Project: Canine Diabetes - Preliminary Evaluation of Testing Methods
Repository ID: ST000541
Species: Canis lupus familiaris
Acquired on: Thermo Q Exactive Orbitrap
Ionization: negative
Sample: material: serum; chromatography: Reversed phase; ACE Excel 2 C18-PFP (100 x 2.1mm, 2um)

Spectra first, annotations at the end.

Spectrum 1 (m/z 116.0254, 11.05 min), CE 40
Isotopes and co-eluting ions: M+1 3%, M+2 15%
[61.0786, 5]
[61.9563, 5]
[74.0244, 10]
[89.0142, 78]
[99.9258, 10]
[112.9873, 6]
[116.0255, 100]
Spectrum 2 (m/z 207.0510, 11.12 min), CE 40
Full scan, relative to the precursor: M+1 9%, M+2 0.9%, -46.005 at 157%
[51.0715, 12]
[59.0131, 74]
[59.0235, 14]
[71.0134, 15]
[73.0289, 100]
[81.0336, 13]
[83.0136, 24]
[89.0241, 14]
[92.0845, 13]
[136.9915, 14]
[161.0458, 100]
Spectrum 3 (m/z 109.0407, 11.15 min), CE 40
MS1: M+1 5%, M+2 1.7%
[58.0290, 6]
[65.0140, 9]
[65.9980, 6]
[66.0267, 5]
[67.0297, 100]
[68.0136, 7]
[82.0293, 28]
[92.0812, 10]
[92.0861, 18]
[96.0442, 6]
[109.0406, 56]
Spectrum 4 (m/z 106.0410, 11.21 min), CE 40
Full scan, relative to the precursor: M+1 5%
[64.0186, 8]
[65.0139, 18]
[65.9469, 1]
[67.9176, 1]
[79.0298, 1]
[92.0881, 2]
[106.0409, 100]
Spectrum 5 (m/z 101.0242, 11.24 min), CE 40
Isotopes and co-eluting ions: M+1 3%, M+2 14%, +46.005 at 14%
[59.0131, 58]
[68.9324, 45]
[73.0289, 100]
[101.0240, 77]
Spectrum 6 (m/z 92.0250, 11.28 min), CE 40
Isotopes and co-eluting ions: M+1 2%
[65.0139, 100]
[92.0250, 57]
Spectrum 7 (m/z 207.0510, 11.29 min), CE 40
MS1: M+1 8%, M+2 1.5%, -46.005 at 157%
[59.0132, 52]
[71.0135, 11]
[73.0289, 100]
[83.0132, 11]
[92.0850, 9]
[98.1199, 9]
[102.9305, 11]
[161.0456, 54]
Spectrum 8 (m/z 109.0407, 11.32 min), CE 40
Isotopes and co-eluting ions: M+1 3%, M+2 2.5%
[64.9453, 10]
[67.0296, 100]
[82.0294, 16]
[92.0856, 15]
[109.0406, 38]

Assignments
1 (116.0254): Likely formula C6H3N3 ([M-H]-, ion C6H2N3-).
Structure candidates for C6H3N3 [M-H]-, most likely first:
prop-1-ene-1,1,3-tricarbonitrile, N#CCC=C(C#N)C#N, p=10%
1H-pyrrole-3,4-dicarbonitrile, N#Cc1c[nH]cc1C#N, p=4%
1H-pyrrole-2,3-dicarbonitrile, N#Cc1cc[nH]c1C#N, p=3%
other, p=83%
2 (207.0510): Composition C7H11O7-; not identified further.
Peak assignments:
161.0458 = C6H9O5- (CH2O2 lost)
89.0241 = C3H5O3-
83.0136 = C4H3O2-
73.0289 = C3H5O2-
71.0134 = C3H3O2-
59.0131 = C2H3O2-
3 (109.0407): Likely formula C5H6N2O ([M-H]-, ion C5H5N2O-).
Peak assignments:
109.0406 = precursor
82.0293 = C4H4NO- (HCN lost)
68.0136 = C3H2NO- (C2H3N lost)
67.0297 = C3H3N2- (C2H2O lost)
65.9980 = C3NO- (C2H5N lost)
65.0140 = C3HN2- (C2H4O lost)
Structure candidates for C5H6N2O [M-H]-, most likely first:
N-[(Z)-2-cyanoethenyl]acetamide, CC(=O)NC=CC#N, p=43%
N-(1-cyanoethenyl)acetamide, C=C(C#N)NC(C)=O, p=8%
other, p=49%
4 (106.0410): Likely formula C5H5N3 ([M-H]-, ion C5H4N3-).
Peak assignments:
106.0409 = precursor
79.0298 = C4H3N2- (HCN lost)
65.0139 = C3HN2- (C2H3N lost)
64.0186 = C4H2N- (CH2N2 lost)
Structure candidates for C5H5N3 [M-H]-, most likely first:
2-(1-aminoethylidene)propanedinitrile, CC(N)=C(C#N)C#N, p=6%
CC(CC#N)=NC#N (in silico), p=5%
other, p=89%
5 (101.0242): Composition C4H5O3-; not identified further. (p = 0.99).
Peak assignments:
101.0240 = precursor
73.0289 = C3H5O2- (CO lost)
59.0131 = C2H3O2- (C2H2O lost)
6 (92.0250): Likely formula C4H3N3 ([M-H]-, ion C4H2N3-). Likely class: Organonitrogen compounds. (p = 0.99).
Peak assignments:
92.0250 = precursor
65.0139 = C3HN2- (HCN lost)
Structure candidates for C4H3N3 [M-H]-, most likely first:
2-(aminomethylidene)propanedinitrile, N#CC(C#N)=CN, p=29%
2-aminobut-2-enedinitrile, N#CC=C(N)C#N, p=5%
1H-pyrazole-4-carbonitrile, N#Cc1cn[nH]c1, p=4%
other, p=62%
7 (207.0510): Composition C7H11O7-; not identified further.
Peak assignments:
161.0456 = C6H9O5- (CH2O2 lost)
83.0132 = C4H3O2-
73.0289 = C3H5O2-
71.0135 = C3H3O2-
59.0132 = C2H3O2-
8 (109.0407): Likely formula C5H6N2O ([M-H]-, ion C5H5N2O-). (p = 0.99).
Peak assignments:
109.0406 = precursor
82.0294 = C4H4NO- (HCN lost)
67.0296 = C3H3N2- (C2H2O lost)
Structure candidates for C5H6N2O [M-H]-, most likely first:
N-[(Z)-2-cyanoethenyl]acetamide, CC(=O)NC=CC#N, p=43%
N-(1-cyanoethenyl)acetamide, C=C(C#N)NC(C)=O, p=8%
other, p=49%
